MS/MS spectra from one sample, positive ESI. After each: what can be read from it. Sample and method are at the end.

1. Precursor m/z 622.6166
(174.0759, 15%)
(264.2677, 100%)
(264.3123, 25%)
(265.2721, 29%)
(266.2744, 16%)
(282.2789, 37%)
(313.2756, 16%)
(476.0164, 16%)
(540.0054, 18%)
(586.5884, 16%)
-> ceramide; Cer 18:1;O2/22:0; C40H79NO3; [M+H]+. Elutes at 9.5 min.
Annotated peaks: 264.2677: C18H34N+ | 282.2789: C18H36NO+ | 586.5884: C40H76NO+ loss of 2 H2O

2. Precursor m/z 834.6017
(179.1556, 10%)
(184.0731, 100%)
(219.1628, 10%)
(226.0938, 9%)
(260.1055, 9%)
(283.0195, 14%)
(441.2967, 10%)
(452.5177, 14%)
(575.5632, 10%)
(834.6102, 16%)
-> phosphatidylcholine; PC 40:6; C48H84NO8P; [M+H]+. Sum composition; the individual chains are not resolved. Elutes at 9.5 min.
Annotated peaks: 184.0731: C5H15NO4P+ | 452.5177: C31H66N+

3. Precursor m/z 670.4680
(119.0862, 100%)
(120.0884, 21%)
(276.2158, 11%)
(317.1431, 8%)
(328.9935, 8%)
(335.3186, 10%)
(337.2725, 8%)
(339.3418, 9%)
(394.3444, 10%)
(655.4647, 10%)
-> No annotation. Elutes at 9.8 min.

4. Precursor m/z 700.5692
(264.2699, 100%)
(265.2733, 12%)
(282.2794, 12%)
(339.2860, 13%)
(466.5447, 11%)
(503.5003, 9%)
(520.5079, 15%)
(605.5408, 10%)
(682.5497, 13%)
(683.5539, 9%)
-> Head-group and chain ions give hexosylceramide: HexCer 18:1;O2/16:0, C40H77NO8, [M+H]+. Elutes at 9.9 min.
Annotated peaks: 264.2699: C18H34N+ | 282.2794: C18H36NO+ | 520.5079: C34H66NO2+ | 605.5408: C38H71NO4+•

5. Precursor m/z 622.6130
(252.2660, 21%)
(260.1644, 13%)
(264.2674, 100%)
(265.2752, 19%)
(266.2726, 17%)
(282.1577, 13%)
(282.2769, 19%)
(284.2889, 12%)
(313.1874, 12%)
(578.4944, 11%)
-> Level 3: Cer 18:1;O2/22:0 | C40H79NO3 | [M+H]+. Elutes at 10.0 min.
Annotated peaks: 264.2674: C18H34N+

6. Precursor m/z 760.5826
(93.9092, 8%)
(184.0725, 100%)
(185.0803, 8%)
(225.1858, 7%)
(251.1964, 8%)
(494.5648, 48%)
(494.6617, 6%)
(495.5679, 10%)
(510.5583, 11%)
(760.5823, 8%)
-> [M+H]+ of PC 34:1, C42H82NO8P (rule-based lipid annotation). Elutes at 10.8 min.
Annotated peaks: 184.0725: C5H15NO4P+ | 185.0803: C9H13O4+ | 225.1858: C14H25O2+ | 494.5648: C34H72N+ | 510.5583: C34H72NO+ | 760.5823: C42H83NO8P+ (precursor)

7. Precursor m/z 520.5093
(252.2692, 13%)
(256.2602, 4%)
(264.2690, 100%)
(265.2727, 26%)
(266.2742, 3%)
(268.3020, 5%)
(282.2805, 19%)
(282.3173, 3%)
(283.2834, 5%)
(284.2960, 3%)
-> [M+H-H2O]+ of Cer 18:1;O2/16:0, C34H67NO3 (rule-based lipid annotation). Double-bond positions are not determined. Elutes at 11.0 min.
Annotated peaks: 252.2692: C17H34N+ | 264.2690: C18H34N+ | 282.2805: C18H36NO+

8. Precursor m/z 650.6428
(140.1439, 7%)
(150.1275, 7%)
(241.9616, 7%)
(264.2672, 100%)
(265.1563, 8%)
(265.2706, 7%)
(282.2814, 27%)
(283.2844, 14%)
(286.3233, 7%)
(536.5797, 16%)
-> Fragments are those of a ceramide. Mass fits Cer 18:1;O2/24:0, C42H83NO3, as [M+H]+. Elutes at 11.2 min.
Annotated peaks: 140.1439: C9H18N+ | 150.1275: C10H16N+ | 264.2672: C18H34N+

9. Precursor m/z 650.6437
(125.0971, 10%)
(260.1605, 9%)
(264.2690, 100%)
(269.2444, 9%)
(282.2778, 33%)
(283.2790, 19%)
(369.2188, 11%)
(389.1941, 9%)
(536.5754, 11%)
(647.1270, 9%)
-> [M+H]+ of Cer 18:1;O2/24:0, C42H83NO3 (rule-based lipid annotation). Elutes at 11.2 min.
Annotated peaks: 264.2690: C18H34N+ | 282.2778: C18H36NO+ | 536.5754: C36H74NO+

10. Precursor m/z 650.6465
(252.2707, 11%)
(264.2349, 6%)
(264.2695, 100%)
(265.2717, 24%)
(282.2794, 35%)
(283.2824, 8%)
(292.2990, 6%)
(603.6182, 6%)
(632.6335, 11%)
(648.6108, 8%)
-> Level 3: Cer 18:1;O2/24:0 | C42H83NO3 | [M+H]+. Double-bond positions are not determined. Elutes at 11.5 min.
Annotated peaks: 264.2695: C18H34N+ | 282.2794: C18H36NO+ | 292.2990: C20H38N+ | 632.6335: C42H82NO2+ loss of H2O

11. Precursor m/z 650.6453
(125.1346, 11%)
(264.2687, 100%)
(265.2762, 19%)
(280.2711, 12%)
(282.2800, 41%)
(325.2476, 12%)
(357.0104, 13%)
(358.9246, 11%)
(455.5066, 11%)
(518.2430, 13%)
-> Level 3: Cer 18:1;O2/24:0 | C42H83NO3 | [M+H]+. Elutes at 12.0 min.
Annotated peaks: 264.2687: C18H34N+ | 282.2800: C18H36NO+

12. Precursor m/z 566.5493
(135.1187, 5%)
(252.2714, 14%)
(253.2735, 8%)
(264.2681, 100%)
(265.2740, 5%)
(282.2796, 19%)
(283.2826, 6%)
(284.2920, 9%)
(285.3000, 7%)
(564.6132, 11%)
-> ceramide; Cer 18:1;O2/18:0; C36H71NO3; [M+H]+. Elutes at 12.1 min.
Annotated peaks: 264.2681: C18H34N+ | 282.2796: C18H36NO+

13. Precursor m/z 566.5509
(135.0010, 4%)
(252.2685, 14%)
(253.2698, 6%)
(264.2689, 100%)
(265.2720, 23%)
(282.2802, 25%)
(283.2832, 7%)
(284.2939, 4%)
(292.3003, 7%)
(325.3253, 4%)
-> Head-group and chain ions give ceramide: Cer 18:1;O2/18:0, C36H71NO3, [M+H]+. Elutes at 12.1 min.
Annotated peaks: 252.2685: C17H34N+ | 264.2689: C18H34N+ | 282.2802: C18H36NO+ | 284.2939: C18H38NO+ | 292.3003: C20H38N+

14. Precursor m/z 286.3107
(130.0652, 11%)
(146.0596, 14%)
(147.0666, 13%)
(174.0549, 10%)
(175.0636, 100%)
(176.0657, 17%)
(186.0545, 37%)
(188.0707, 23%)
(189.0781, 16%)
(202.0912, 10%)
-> No annotation. Elutes at 13.0 min.

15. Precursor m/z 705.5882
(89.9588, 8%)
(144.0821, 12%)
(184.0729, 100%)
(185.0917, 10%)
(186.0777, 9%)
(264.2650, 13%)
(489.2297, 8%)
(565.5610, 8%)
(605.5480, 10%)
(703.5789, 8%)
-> Level 3: SM 34:0;O2 | C39H81N2O6P | [M+H]+. Elutes at 13.3 min.
Annotated peaks: 184.0729: C5H15NO4P+ | 185.0917: C8H13N2O3+

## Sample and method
Study organism: Pseudomonas aeruginosa group
Mass spectrometer: maXis
This injection: material: sputum culture in artificial CF medium; setting: pH 5; health: cystic fibrosis
Title: WinCF pH Experiments
Accession: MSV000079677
